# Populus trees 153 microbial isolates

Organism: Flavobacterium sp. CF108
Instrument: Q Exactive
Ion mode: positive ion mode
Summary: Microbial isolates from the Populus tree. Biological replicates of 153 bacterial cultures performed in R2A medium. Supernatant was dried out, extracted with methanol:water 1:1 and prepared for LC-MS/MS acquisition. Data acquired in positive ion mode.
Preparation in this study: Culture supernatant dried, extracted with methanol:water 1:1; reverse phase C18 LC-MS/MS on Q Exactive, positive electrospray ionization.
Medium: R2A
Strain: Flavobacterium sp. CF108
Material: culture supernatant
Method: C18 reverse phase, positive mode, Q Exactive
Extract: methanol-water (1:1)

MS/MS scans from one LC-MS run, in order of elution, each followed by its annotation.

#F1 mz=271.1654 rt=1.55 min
- dominant (>20%): 112.0758 [C6H10NO+]	271.1654 [C13H23N2O4+ (precursor)]	229.0822
- intermediate (5-20%): 174.1127 [C8H16NO3+ (C5H7NO lost)]	225.1600 [C12H21N2O2+ (CH2O2 lost)]
- minor (<5%): 253.1551 [C13H21N2O3+ (H2O lost)]	183.0766 [C8H11N2O3+ (C5H12O lost)]	139.0867	112.1122	113.0791	183.1131
Annotation: Likely formula C13H22N2O4 ([M+H]+, ion C13H23N2O4+). Class: Carboxylic acids and derivatives. Confidence 0.99.

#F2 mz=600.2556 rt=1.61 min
- dominant (>20%): 600.2571 [C29H36F2N7O3S+ (precursor)]	583.2309 [C29H33F2N6O3S+ (NH3 lost)]
- intermediate (5-20%): 414.1566	496.1617 [C25H24F2N5O2S+]
- minor (<5%): 129.1023 [C6H13N2O+]	584.2338	315.0637	468.1671	582.2479 [C29H34F2N7O2S+ (H2O lost)]	314.0567	397.1308	400.1407	514.1736 [C25H26F2N5O3S+ (C4H10N2 lost)]	557.3408	440.1368	482.1464 [C24H22F2N5O2S+]	299.0700	565.2214 [C29H31F2N6O2S+ (H2O + NH3 lost)]
Annotation: Ion C29H36F2N7O3S+; neutral C29H35F2N7O3S, RDBE 15; structure open.

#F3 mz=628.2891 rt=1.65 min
- dominant (>20%): 628.2886 [C30H39FN7O7+ (precursor)]
- intermediate (5-20%): 428.1723 [C21H23FN5O4+]	510.1776 [C25H25FN5O6+]
- minor (<5%): 611.2612 [C30H36FN6O7+ (NH3 lost)]	329.0794	610.2799 [C30H37FN7O6+ (H2O lost)]	454.1528 [C22H21FN5O5+]	129.1024 [C6H13N2O+]	411.1454	482.1819 [C27H24N5O4+]	528.1893 [C25H27FN5O7+]	429.1764	355.1432	554.2522	527.2043 [C25H28FN6O6+]	612.2648	511.1801	328.0715 [C19H10N3O3+]
Annotation: Formula only (level 4): C30H38FN7O7, [M+H]+.

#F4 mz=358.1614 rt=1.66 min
- dominant (>20%): 211.1080 [C10H15N2O3+]	148.0606 [C5H10NO4+]	102.0551 [C4H8NO2+]	141.1024 [C7H13N2O+]
- intermediate (5-20%): 197.1287 [C10H17N2O2+]	245.1288 [C14H17N2O2+]	134.0450 [C4H8NO4+]	185.1286 [C9H17N2O2+]	130.0502 [C5H8NO3+]	229.1551 [C11H21N2O3+]	116.0708 [C5H10NO2+]	212.1116	261.1451 [C11H21N2O5+ (C4H3NO2 lost)]	169.0975 [C8H13N2O2+]
- minor (<5%): 183.1496 [C10H19N2O+]	217.1343 [C13H17N2O+]	341.1606	129.1024
Annotation: Likely formula C15H23N3O7 ([M+H]+, ion C15H24N3O7+). Confidence 0.83.

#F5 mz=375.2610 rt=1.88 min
- dominant (>20%): 201.1235 [C9H17N2O3+]	257.1498 [C12H21N2O4+]	375.2607 [C17H35N4O5+ (precursor)]
- intermediate (5-20%): 175.1443 [C8H19N2O2+]	165.1024 [C9H13N2O+]	102.0915 [C5H12NO+]	258.1534	202.1271	154.0864 [C8H12NO2+]	158.1178 [C8H16NO2+]
- minor (<5%): 217.0823 [C8H13N2O5+]	100.0394	183.1130	119.1181	245.0771	138.0915
Annotation: Likely formula C17H34N4O5 ([M+H]+, ion C17H35N4O5+). Confidence 0.97.
Chance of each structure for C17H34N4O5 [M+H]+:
  CCC(=O)N(O)CCCCCNC(=O)CCC(=O)N(O)CCCCCN (in silico): 0.19
  not listed: 0.81

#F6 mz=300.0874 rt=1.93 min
- dominant (>20%): 282.0764 [C16H12NO4+ (H2O lost)]
- intermediate (5-20%): 264.0658 [C16H10NO3+ (2 H2O lost)]	211.1079	300.0869 [C16H14NO5+ (precursor)]	283.0797	254.0814 [C15H12NO3+ (CH2O2 lost)]	238.0865 [C15H12NO2+ (CH2O3 lost)]
- minor (<5%): 137.0234	120.0445	141.1023	138.0551
Annotation: Best ion formula, uncertain: C16H14NO5+. Confidence 0.70.

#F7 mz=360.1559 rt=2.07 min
- dominant (>20%): 158.0966 [C11H12N+]	215.1393	197.1286 [C10H17N2O2+]	118.0863 [C5H12NO2+]	343.1292 [C18H19N2O5+ (NH3 lost)]
- intermediate (5-20%): 185.0559 [C7H9N2O4+]	185.1075 [C12H13N2+]	184.0759 [C12H10NO+]	360.1558 [C18H22N3O5+ (precursor)]	203.0663 [C7H11N2O5+]	196.0759 [C13H10NO+]	170.0966 [C12H12N+]	148.0605 [C5H10NO4+]	168.0809 [C12H10N+]	225.1235 [C11H17N2O3+]	159.1000	129.0659 [C5H9N2O2+]
- minor (<5%): 243.1342
Annotation: Likely formula C18H21N3O5 ([M+H]+, ion C18H22N3O5+). Confidence 0.99.
Chance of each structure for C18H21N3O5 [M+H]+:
  CC1NC(C(=O)NC(CCC(=O)O)C(=O)O)Cc2c1[nH]c1ccccc21 (in silico): 0.17
  not listed: 0.83

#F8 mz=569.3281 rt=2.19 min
- dominant (>20%): 569.3275 [C24H46N6NaO8+ (precursor)]	483.2432 [C20H36N4NaO8+ (C4H10N2 lost)]	383.2271 [C16H32N4NaO5+]
- intermediate (5-20%): 283.1267 [C11H20N2NaO5+]	211.1443 [C11H19N2O2+]	484.2466	183.1495 [C10H19N2O+]	118.0864 [C5H12NO2+]	129.1024 [C6H13N2O+]	183.1109 [C7H16N2NaO2+]	328.2229 [C16H30N3O4+]	116.0707 [C5H10NO2+]	110.0714 [C5H8N3+]
- minor (<5%): 423.2226 [C18H32N4NaO6+]	341.2187 [C16H29N4O4+]	197.1286 [C10H17N2O2+]	213.1237 [C10H17N2O3+]	384.2295
Annotation: Likely formula C24H46N6O8 ([M+Na]+, ion C24H46N6NaO8+). Class: Fatty Acyls. Confidence 0.93.
Chance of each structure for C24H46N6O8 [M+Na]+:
  CC(=O)N(O)CCCCCNC(=O)CCC(=O)N(O)CCCCCNC(=O)CCC(=O)N(O)CCCCN: 0.49
  CC(=O)N(O)CCCCN=C(O)CCC(=O)N(O)CCCCCN=C(O)CCC(=O)N(O)CCCCCN: 0.06
  not listed: 0.45

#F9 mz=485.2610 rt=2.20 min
- dominant (>20%): 243.1343 [C11H19N2O4+]	197.1287 [C10H17N2O2+]	132.1021 [C6H14NO2+]
- intermediate (5-20%): 225.1237 [C11H17N2O3+]	244.1378
- minor (<5%): 198.1321	141.0660
Annotation: Composition C22H37N4O8+; not identified further. Confidence 0.98.

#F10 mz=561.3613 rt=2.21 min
- dominant (>20%): 243.1343 [C11H19N2O4+ from *C(=O)CCC(=O)NCCCCCN(O)C(C)=O]	561.3615 [C25H49N6O8+ (precursor)]	201.1236 [C9H17N2O3+]	319.2345 [C14H31N4O4+ from *N(O)CCCCCNC(=O)CCC(=O)N(O)CCCCCN]
- intermediate (5-20%): 443.2506 [C20H35N4O7+]	401.2404 [C18H33N4O6+]	361.2451 [C16H33N4O5+]	244.1380	165.1026 [C9H13N2O+]	183.1131 [C9H15N2O2+]	320.2382
- minor (<5%): 129.1025	102.0915 [C5H12NO+]	116.0708	144.1022 [C7H14NO2+ from *CCCCCN(O)C(C)=O]	166.0867 [C9H12NO2+]	202.1270	100.0394 [C4H6NO2+]
Annotation: [M+H]+ of deferoxamine (C25H48N6O8); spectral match. CC(=O)N(O)CCCCCNC(=O)CCC(=O)N(O)CCCCCNC(=O)CCC(=O)N(O)CCCCCN. Class: Organic acids and derivatives > Carboxylic acids and derivatives.

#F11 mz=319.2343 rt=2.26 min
- dominant (>20%): 201.1234 [C9H17N2O3+]	319.2342 [C14H31N4O4+ (precursor)]
- intermediate (5-20%): 102.0914 [C5H12NO+]	119.1180 [C5H15N2O+]	154.0863 [C8H12NO2+]	165.1024 [C9H13N2O+]	100.0394 [C4H6NO2+]	202.1269
- minor (<5%): 138.0914
Annotation: Composition C14H31N4O4+; not identified further. Possibly formed in the source. Confidence 0.93.

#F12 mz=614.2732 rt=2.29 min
- dominant (>20%): 614.2729 [C29H37FN7O7+ (precursor)]
- intermediate (5-20%): 414.1566 [C20H21FN5O4+]	496.1619 [C24H23FN5O6+]	597.2463 [C29H34FN6O7+ (NH3 lost)]
- minor (<5%): 315.0641 [C13H8FN6O3+]	299.0693 [C13H8FN6O2+]	596.2625 [C29H35FN7O6+ (H2O lost)]	454.1516 [C22H21FN5O5+]	298.0855	497.1650	397.1304 [C20H18FN4O4+]	514.1724 [C24H25FN5O7+]	554.2532 [C27H33FN7O5+ (C2H4O2 lost)]	468.1672	415.1594	355.1428	217.0636 [C9H6FN6+]	497.2289
Annotation: Level 4: C29H36FN7O7 | [M+H]+.

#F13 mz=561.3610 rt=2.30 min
- dominant (>20%): 243.1343 [C11H19N2O4+ from *C(=O)CCC(=O)NCCCCCN(O)C(C)=O]	561.3615 [C25H49N6O8+ (precursor)]	201.1236 [C9H17N2O3+]	319.2345 [C14H31N4O4+ from *N(O)CCCCCNC(=O)CCC(=O)N(O)CCCCCN]
- intermediate (5-20%): 401.2401 [C18H33N4O6+]	443.2505 [C20H35N4O7+]	361.2451 [C16H33N4O5+]	244.1379	183.1131 [C9H15N2O2+]	320.2378	165.1025 [C9H13N2O+]
- minor (<5%): 102.0915 [C5H12NO+]	144.1021 [C7H14NO2+ from *CCCCCN(O)C(C)=O]	202.1271	119.1181 [C5H15N2O+ from *N(O)CCCCCN]	154.0864 [C8H12NO2+]	100.0394 [C4H6NO2+]	283.1291 [C13H19N2O5+]
Annotation: Putatively deferoxamine (C25H48N6O8, [M+H]+): CC(=O)N(O)CCCCCNC(=O)CCC(=O)N(O)CCCCCNC(=O)CCC(=O)N(O)CCCCCN. (Carboxylic acids and derivatives)

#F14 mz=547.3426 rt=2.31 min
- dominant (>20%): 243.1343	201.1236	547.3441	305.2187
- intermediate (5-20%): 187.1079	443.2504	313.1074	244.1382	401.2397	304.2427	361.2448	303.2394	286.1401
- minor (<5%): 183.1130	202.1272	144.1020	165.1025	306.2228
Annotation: Not annotated.

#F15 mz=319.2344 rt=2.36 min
- dominant (>20%): 201.1236 [C9H17N2O3+]	319.2345 [C14H31N4O4+ (precursor)]
- intermediate (5-20%): 102.0915 [C5H12NO+]	119.1181 [C5H15N2O+]	154.0865 [C8H12NO2+]	165.1025 [C9H13N2O+]	100.0394 [C4H6NO2+]
- minor (<5%): 202.1272	217.1372	277.1551	138.0915	127.0867
Annotation: Likely formula C14H30N4O4 ([M+H]+, ion C14H31N4O4+). Confidence 0.91.
Chance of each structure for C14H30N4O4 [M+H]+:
  NCCCCCN(O)C(=O)CCC(=O)NCCCCCNO (in silico): 0.15
  NCCCCCN(O)C(=O)CCC(=O)N(O)CCCCCN (in silico): 0.06
  not listed: 0.79

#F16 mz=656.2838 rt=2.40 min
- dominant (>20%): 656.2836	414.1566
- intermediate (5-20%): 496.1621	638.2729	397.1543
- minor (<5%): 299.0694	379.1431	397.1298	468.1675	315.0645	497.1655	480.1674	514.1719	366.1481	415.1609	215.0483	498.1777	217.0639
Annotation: Not annotated.

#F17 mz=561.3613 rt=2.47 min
- dominant (>20%): 243.1342 [C11H19N2O4+ from *C(=O)CCC(=O)NCCCCCN(O)C(C)=O]	561.3613 [C25H49N6O8+ (precursor)]	201.1235 [C9H17N2O3+]	319.2343 [C14H31N4O4+ from *N(O)CCCCCNC(=O)CCC(=O)N(O)CCCCCN]
- intermediate (5-20%): 443.2504 [C20H35N4O7+]	401.2399 [C18H33N4O6+]	361.2449 [C16H33N4O5+]	244.1378	183.1130 [C9H15N2O2+]	165.1024 [C9H13N2O+]	320.2377
- minor (<5%): 102.0914 [C5H12NO+]	202.1269	144.1020 [C7H14NO2+ from *CCCCCN(O)C(C)=O]	493.2111	154.0864 [C8H12NO2+]	329.0796	119.1180 [C5H15N2O+ from *N(O)CCCCCN]
Annotation: Putatively deferoxamine (C25H48N6O8, [M+H]+): CC(=O)N(O)CCCCCNC(=O)CCC(=O)N(O)CCCCCNC(=O)CCC(=O)N(O)CCCCCN. Class: Carboxylic acids and derivatives.

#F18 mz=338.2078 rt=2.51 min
- dominant (>20%): 167.1545 [C10H19N2+]	223.1444 [C12H19N2O2+]	195.1494 [C11H19N2O+]
- intermediate (5-20%): 128.0707 [C6H10NO2+]	241.1549 [C12H21N2O3+ (C5H7NO lost)]	338.2076 [C17H28N3O4+ (precursor)]	224.1479	168.1578	196.1528
Annotation: Likely formula C17H27N3O4 ([M+H]+, ion C17H28N3O4+). Confidence 0.89.

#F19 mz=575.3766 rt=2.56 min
- dominant (>20%): 201.1236 [C9H17N2O3+]	257.1499 [C12H21N2O4+]	575.3771 [C26H51N6O8+ (precursor)]	319.2345 [C14H31N4O4+]	375.2609 [C17H35N4O5+]	401.2401 [C18H33N4O6+]
- intermediate (5-20%): 299.1006	457.2663 [C21H37N4O7+]	183.1131 [C9H15N2O2+]	165.1025 [C9H13N2O+]	175.1443	283.1294 [C13H19N2O5+]
- minor (<5%): 154.0864 [C8H12NO2+]	258.1536	202.1270	320.2375	102.0915 [C5H12NO+]	166.0866 [C9H12NO2+]
Annotation: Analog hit: deferoxamine | CC(=O)N(O)CCCCCNC(=O)CCC(=O)N(O)CCCCCNC(=O)CCC(=O)N(O)CCCCCN | [M+H]+ | delta +14.0157 | +CH2. So [M+H]+ of C26H50N6O8. Likely change: one more CH2 (methylated form or homolog). The link is tentative.

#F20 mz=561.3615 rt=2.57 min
- dominant (>20%): 243.1344 [C11H19N2O4+ from *C(=O)CCC(=O)NCCCCCN(O)C(C)=O]	561.3617 [C25H49N6O8+ (precursor)]	201.1236 [C9H17N2O3+]	319.2345 [C14H31N4O4+ from *N(O)CCCCCNC(=O)CCC(=O)N(O)CCCCCN]
- intermediate (5-20%): 443.2509 [C20H35N4O7+]	401.2401 [C18H33N4O6+]	361.2450 [C16H33N4O5+]	244.1382	518.3088	320.2379	183.1133 [C9H15N2O2+]	165.1024 [C9H13N2O+]
- minor (<5%): 202.1273	102.0915 [C5H12NO+]	144.1022 [C7H14NO2+ from *CCCCCN(O)C(C)=O]	154.0864 [C8H12NO2+]	444.2532	119.1180 [C5H15N2O+ from *N(O)CCCCCN]
Annotation: C25H48N6O8, seen as [M+H]+. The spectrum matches deferoxamine, CC(=O)N(O)CCCCCNC(=O)CCC(=O)N(O)CCCCCNC(=O)CCC(=O)N(O)CCCCCN (MSI level 2).

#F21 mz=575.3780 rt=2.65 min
- dominant (>20%): 201.1236 [C9H17N2O3+]	575.3765 [C26H51N6O8+ (precursor)]	257.1500 [C12H21N2O4+]	319.2345 [C14H31N4O4+]	375.2608 [C17H35N4O5+]	243.1343 [C11H19N2O4+]	401.2401 [C18H33N4O6+]
- intermediate (5-20%): 333.2137 [C14H29N4O5+]	183.1132 [C9H15N2O2+]	175.1443 [C8H19N2O2+]	165.1028 [C9H13N2O+]	457.2653 [C21H37N4O7+]	202.1272
- minor (<5%): 283.1290 [C13H19N2O5+]	154.0863 [C8H12NO2+]	166.0865 [C9H12NO2+]	116.0708	129.1023
Annotation: Likely formula C26H50N6O8 ([M+H]+, ion C26H51N6O8+). Class: Fatty Acyls. Confidence 0.97.
Chance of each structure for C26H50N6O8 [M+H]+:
  CCC(=O)N(O)CCCCCNC(=O)CCC(=O)N(O)CCCCCNC(=O)CCC(=O)N(O)CCCCCN: 0.48
  CC(=O)N(O)CCCCCCNC(=O)CCC(=O)N(O)CCCCCNC(=O)CCC(=O)N(O)CCCCCN (in silico): 0.04
  not listed: 0.48

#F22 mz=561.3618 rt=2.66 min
- dominant (>20%): 243.1344 [C11H19N2O4+]	201.1236 [C9H17N2O3+]	561.3614 [C25H49N6O8+ (precursor)]	319.2345 [C14H31N4O4+]	300.0869	447.2611
- intermediate (5-20%): 429.2499	245.1288 [C14H17N2O2+]	361.2454 [C16H33N4O5+]	282.0761	443.2501 [C20H35N4O7+]	401.2377	238.0864	129.1024	244.1383	116.0708	183.1131 [C9H15N2O2+]	320.2378
Annotation: Level 3: C25H48N6O8 | [M+H]+ | deferoxamine or isomer | O=C(CCC(=O)NCCCCCN(O)C(=O)CCC(=O)NCCCCCN(O)C(C)=O)N(O)CCCCCN. Compound class: Carboxylic acids and derivatives.

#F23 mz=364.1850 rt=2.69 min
- dominant (>20%): 364.1848 [C16H27N3NaO5+ (precursor)]	265.1162 [C11H18N2NaO4+ (C5H9NO lost)]
- intermediate (5-20%): 247.1057 [C11H16N2NaO3+]	140.0683 [C5H11NNaO2+]	219.1108 [C10H16N2NaO2+]
- minor (<5%): 266.1198	230.0273	261.9996	201.1234	248.1091	152.0321	116.0707
Annotation: Likely formula C16H27N3O5 ([M+Na]+, ion C16H27N3NaO5+). Confidence 0.99.

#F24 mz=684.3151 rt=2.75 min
- dominant (>20%): 684.3149 [C33H43FN7O8+ (precursor)]	428.1722	510.1776 [C25H25FN5O6+]
- intermediate (5-20%): 666.3042 [C33H41FN7O7+ (H2O lost)]	411.1696	313.0849 [C14H10FN6O2+]
- minor (<5%): 393.1586	482.1826	411.1449	329.0798 [C14H10FN6O3+]	511.1809	429.1753	610.2778	667.3075	311.0693 [C14H8FN6O2+]	229.0637 [C10H6FN6+]	494.1829	380.1638
Annotation: Ion C33H43FN7O8+; neutral C33H42FN7O8, RDBE 16; structure open.

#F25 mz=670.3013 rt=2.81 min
- dominant (>20%): 670.2993 [C32H41FN7O8+ (precursor)]
- intermediate (5-20%): 414.1563	496.1617 [C24H23FN5O6+]	652.2888 [C32H39FN7O7+ (H2O lost)]	428.1727	411.1692
- minor (<5%): 468.1678 [C23H23FN5O5+]	315.0639 [C13H8FN6O3+]	136.0760	393.1590	497.1653	653.2888	397.1310 [C20H18FN4O4+]	229.0638 [C10H6FN6+]	129.1024 [C6H13N2O+]	480.1674 [C24H23FN5O5+]	498.1787 [C24H25FN5O6+]	514.1729 [C24H25FN5O7+]
Annotation: Best formula C32H40FN7O8 as [M+H]+; not identified further.

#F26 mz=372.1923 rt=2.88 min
- dominant (>20%): 201.1388 [C13H17N2+]	257.1288 [C15H17N2O2+]	229.1339 [C14H17N2O+]	275.1394 [C15H19N2O3+ (C5H7NO lost)]	132.0809 [C9H10N+]	128.0707 [C6H10NO2+]
- intermediate (5-20%): 213.1236 [C10H17N2O3+]	202.1422	372.1922 [C20H26N3O4+ (precursor)]
- minor (<5%): 258.1329	116.0708 [C5H10NO2+]	230.1376	120.0810 [C8H10N+]	184.0971	169.1334	271.1655	215.1394	241.1188
Annotation: Likely formula C20H25N3O4 ([M+H]+, ion C20H26N3O4+). Class: Carboxylic acids and derivatives. Confidence 0.97.

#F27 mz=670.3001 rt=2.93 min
- dominant (>20%): 670.2993 [C32H41FN7O8+ (precursor)]
- intermediate (5-20%): 414.1566	496.1621 [C24H23FN5O6+]	652.2898 [C32H39FN7O7+ (H2O lost)]	411.1698 [C26H23N2O3+]	428.1723
- minor (<5%): 397.1306	393.1587	347.1077	315.0647	468.1671	480.1674 [C24H23FN5O5+]	497.1644	229.0639 [C10H6FN6+]	332.0670	380.1638	313.0852 [C14H10FN6O2+]	514.1728 [C24H25FN5O7+]
Annotation: Ion C32H41FN7O8+; neutral C32H40FN7O8, RDBE 16; structure open.

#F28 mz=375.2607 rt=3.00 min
- dominant (>20%): 201.1236 [C9H17N2O3+]	175.1443 [C8H19N2O2+]
- intermediate (5-20%): 257.1498 [C12H21N2O4+]	375.2607 [C17H35N4O5+ (precursor)]	154.0865 [C8H12NO2+]	100.0394 [C4H6NO2+]	165.1025 [C9H13N2O+]	202.1272	102.0915 [C5H12NO+]
- minor (<5%): 243.1343	215.1393
Annotation: Likely formula C17H34N4O5 ([M+H]+, ion C17H35N4O5+). Confidence 0.98.
Chance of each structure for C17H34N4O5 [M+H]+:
  CCC(=O)N(O)CCCCCNC(=O)CCC(=O)N(O)CCCCCN (in silico): 0.19
  not listed: 0.81

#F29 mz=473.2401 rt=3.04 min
- dominant (>20%): 158.0967 [C11H12N+]	298.1918 [C18H24N3O+]	185.1076 [C12H13N2+]	196.0759 [C13H10NO+]	148.0606 [C5H10NO4+]
- intermediate (5-20%): 271.1292 [C12H19N2O5+]	253.1186 [C12H17N2O4+]	326.1868 [C19H24N3O2+]	299.1242 [C13H19N2O6+]	156.0811 [C11H10N+]	261.1449 [C11H21N2O5+]	141.1023 [C7H13N2O+]	213.1024 [C13H13N2O+]	299.1952	309.1603 [C19H21N2O2+]	159.1001	473.2394 [C24H33N4O6+ (precursor)]	168.0809 [C12H10N+]
Annotation: Likely formula C24H32N4O6 ([M+H]+, ion C24H33N4O6+). Confidence 0.98.
